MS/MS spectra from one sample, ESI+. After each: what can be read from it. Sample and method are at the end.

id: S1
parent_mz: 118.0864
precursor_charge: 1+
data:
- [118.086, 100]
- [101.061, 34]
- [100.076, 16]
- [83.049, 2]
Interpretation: The ion is C5H12NO2+. RT = 0.3 min.
Peak formulas, by exact mass: 118.086 precursor; 101.061 C5H9O2+ (NH3 lost); 100.076 C5H10NO+ (H2O lost); 83.049 C5H7O+ (H2O + NH3 lost)

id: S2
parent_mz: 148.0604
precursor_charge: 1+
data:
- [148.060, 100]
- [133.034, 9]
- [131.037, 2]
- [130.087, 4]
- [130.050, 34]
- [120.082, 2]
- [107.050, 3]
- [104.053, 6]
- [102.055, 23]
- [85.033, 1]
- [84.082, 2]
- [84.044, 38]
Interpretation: Best structure, with high confidence: glutamic acid, NC(CCC(=O)O)C(=O)O (C5H9NO4, [M+H]+). Likely class: Carboxylic acids and derivatives. RT = 0.3 min.
Candidates for C5H9NO4 [M+H]+, with the chance of each: 0.93 glutamic acid, NC(CCC(=O)O)C(=O)O; 0.07 none of these
Peak formulas, by exact mass: 148.060 precursor; 130.050 C5H8NO3+ (H2O lost); 102.055 C4H8NO2+ (CH2O2 lost); 84.044 C4H6NO+ (CH2O2 + H2O lost)

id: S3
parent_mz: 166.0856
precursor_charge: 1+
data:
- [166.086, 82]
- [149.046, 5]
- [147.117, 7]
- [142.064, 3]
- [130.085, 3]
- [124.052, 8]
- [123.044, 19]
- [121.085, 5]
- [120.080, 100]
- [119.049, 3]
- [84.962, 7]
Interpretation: Best structure, with high confidence: Phenylalanine, NC(Cc1ccccc1)C(=O)O (C9H11NO2, [M+H]+). RT = 0.6 min.
Candidates for C9H11NO2 [M+H]+, with the chance of each: 0.94 Phenylalanine, NC(Cc1ccccc1)C(=O)O; 0.06 none of these
Peak formulas, by exact mass: 166.086 precursor; 123.044 C7H7O2+ (C2H5N lost); 120.080 C8H10N+ phenylalanine immonium

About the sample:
Species: Mus musculus
MS platform: Bruker impact HD (Q-TOF)
Material: cecum
Time: embryonic day 17.5
Title: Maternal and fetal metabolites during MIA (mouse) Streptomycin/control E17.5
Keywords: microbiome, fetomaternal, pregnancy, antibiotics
